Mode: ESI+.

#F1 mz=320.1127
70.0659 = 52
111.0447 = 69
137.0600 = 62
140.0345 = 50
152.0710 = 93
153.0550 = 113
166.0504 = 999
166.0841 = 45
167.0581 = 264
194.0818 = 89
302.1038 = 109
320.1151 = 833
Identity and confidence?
Ion formula C16H18NO6+; adduct and structure open. (p = 1.00). Retention time: 339 s.
Assigned peaks: 320.1151 = C16H18NO6+ (precursor); 302.1038 = C16H16NO5+ loss of H2O; 194.0818 = C10H12NO3+; 167.0581 = C8H9NO3+•; 166.0504 = C8H8NO3+; 153.0550 = C8H9O3+; 152.0710 = C8H10NO2+; 140.0345 = C6H6NO3+; 137.0600 = C8H9O2+; 111.0447 = C6H7O2+; 70.0659 = C4H8N+

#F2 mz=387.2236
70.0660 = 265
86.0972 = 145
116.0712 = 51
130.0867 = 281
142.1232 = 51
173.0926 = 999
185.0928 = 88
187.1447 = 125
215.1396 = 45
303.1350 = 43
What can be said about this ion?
C17H31N4O6+; most likely C17H30N4O6 as [M+H]+. No structure assigned. (p = 0.96). Retention time: 339 s.
Assigned peaks: 215.1396 = C10H19N2O3+; 187.1447 = C9H19N2O2+; 185.0928 = C8H13N2O3+; 173.0926 = C7H13N2O3+; 142.1232 = C8H16NO+; 130.0867 = C6H12NO2+; 116.0712 = C5H10NO2+; 86.0972 = C5H12N+; 70.0660 = C4H8N+

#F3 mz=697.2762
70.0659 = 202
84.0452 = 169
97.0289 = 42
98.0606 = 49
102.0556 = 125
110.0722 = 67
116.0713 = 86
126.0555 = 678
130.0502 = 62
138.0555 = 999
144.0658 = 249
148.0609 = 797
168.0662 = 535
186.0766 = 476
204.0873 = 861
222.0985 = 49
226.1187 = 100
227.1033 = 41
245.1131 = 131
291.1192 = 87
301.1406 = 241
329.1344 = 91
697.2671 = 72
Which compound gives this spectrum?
Ion formula C27H45N4O17+; adduct and structure open. (p = 0.92). Retention time: 339 s.
Assigned peaks: 301.1406 = C13H21N2O6+; 227.1033 = C10H15N2O4+; 226.1187 = C10H16N3O3+; 222.0985 = C8H16NO6+; 204.0873 = C8H14NO5+; 186.0766 = C8H12NO4+; 168.0662 = C8H10NO3+; 148.0609 = C5H10NO4+; 144.0658 = C6H10NO3+; 138.0555 = C7H8NO2+; 130.0502 = C5H8NO3+; 126.0555 = C6H8NO2+; 116.0713 = C5H10NO2+; 110.0722 = C5H8N3+; 102.0556 = C4H8NO2+; 98.0606 = C5H8NO+; 97.0289 = C5H5O2+; 84.0452 = C4H6NO+; 70.0659 = C4H8N+

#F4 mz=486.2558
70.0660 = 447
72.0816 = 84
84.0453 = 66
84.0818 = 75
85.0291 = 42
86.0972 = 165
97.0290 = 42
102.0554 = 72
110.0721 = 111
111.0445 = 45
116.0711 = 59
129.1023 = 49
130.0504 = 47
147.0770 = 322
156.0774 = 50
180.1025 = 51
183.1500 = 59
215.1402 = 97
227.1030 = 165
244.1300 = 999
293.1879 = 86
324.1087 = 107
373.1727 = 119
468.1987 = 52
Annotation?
C21H36N5O8+; most likely C21H35N5O8 as [M+H]+. No structure assigned. (p = 1.00). Retention time: 339 s.
Assigned peaks: 373.1727 = C15H25N4O7+; 324.1087 = C15H18NO7+; 293.1879 = C16H25N2O3+; 244.1300 = C10H18N3O4+; 227.1030 = C10H15N2O4+; 215.1402 = C10H19N2O3+; 183.1500 = C10H19N2O+; 180.1025 = C10H14NO2+; 156.0774 = C6H10N3O2+; 147.0770 = C5H11N2O3+; 130.0504 = C5H8NO3+; 129.1023 = C6H13N2O+; 116.0711 = C5H10NO2+; 111.0445 = C6H7O2+; 110.0721 = C5H8N3+; 102.0554 = C4H8NO2+; 97.0290 = C5H5O2+; 86.0972 = C5H12N+; 85.0291 = C4H5O2+; 84.0818 = C5H10N+; 84.0453 = C4H6NO+; 72.0816 = C4H10N+; 70.0660 = C4H8N+

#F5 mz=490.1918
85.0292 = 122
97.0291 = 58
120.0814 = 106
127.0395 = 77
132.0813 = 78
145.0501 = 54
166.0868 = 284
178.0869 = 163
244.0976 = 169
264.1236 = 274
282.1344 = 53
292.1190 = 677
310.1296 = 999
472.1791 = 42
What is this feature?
Ion formula C21H32NO12+; adduct and structure open. (p = 1.00). Retention time: 339 s.
Assigned peaks: 310.1296 = C15H20NO6+; 292.1190 = C15H18NO5+; 282.1344 = C14H20NO5+; 264.1236 = C14H18NO4+; 244.0976 = C14H14NO3+; 178.0869 = C10H12NO2+; 166.0868 = C9H12NO2+; 145.0501 = C6H9O4+; 132.0813 = C9H10N+; 127.0395 = C6H7O3+; 120.0814 = C8H10N+; 97.0291 = C5H5O2+; 85.0292 = C4H5O2+

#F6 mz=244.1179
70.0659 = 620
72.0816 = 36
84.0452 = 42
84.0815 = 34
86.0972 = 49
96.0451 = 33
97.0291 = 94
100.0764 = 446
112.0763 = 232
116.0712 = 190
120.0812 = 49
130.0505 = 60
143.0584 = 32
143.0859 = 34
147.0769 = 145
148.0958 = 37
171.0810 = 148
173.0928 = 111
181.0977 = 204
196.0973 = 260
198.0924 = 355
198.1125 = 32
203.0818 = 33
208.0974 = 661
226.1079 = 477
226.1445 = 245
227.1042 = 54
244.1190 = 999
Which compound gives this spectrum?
Tentative composition C11H18NO5+. (p = 0.84). Retention time: 339 s.
Assigned peaks: 244.1190 = C11H18NO5+ (precursor); 226.1079 = C11H16NO4+ loss of H2O; 208.0974 = C11H14NO3+ loss of 2 H2O; 198.1125 = C10H16NO3+ loss of CH2O2; 196.0973 = C10H14NO3+ loss of CH4O2; 130.0505 = C5H8NO3+; 120.0812 = C8H10N+; 116.0712 = C5H10NO2+; 112.0763 = C6H10NO+; 100.0764 = C5H10NO+; 97.0291 = C5H5O2+; 96.0451 = C5H6NO+; 86.0972 = C5H12N+; 84.0815 = C5H10N+; 84.0452 = C4H6NO+; 72.0816 = C4H10N+; 70.0659 = C4H8N+

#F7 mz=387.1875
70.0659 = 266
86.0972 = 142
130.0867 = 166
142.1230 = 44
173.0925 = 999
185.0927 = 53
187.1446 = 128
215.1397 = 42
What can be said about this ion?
C16H27N4O7+; most likely C16H26N4O7 as [M+H]+. No structure assigned. (p = 0.91). Retention time: 339 s.
Assigned peaks: 215.1397 = C10H19N2O3+; 187.1446 = C9H19N2O2+; 185.0927 = C8H13N2O3+; 173.0925 = C7H13N2O3+; 142.1230 = C8H16NO+; 130.0867 = C6H12NO2+; 86.0972 = C5H12N+; 70.0659 = C4H8N+

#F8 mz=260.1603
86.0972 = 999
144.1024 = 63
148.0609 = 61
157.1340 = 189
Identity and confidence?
C11H22N3O4+; most likely C11H21N3O4 as [M+H]+. No structure assigned. (p = 0.99). Retention time: 340 s.
Assigned peaks: 157.1340 = C8H17N2O+; 148.0609 = C5H10NO4+; 144.1024 = C7H14NO2+; 86.0972 = C5H12N+

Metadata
Source given for the study: cereal vinegar sediment (food)
Acquired on: Q Exactive HF-X
Study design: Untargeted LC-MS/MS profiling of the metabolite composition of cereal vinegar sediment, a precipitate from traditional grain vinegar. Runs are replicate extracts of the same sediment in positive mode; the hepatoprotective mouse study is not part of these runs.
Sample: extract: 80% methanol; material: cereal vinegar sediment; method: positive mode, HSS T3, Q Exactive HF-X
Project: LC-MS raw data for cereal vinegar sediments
Tags: cereal vinegar sediment, LC-MS
MassIVE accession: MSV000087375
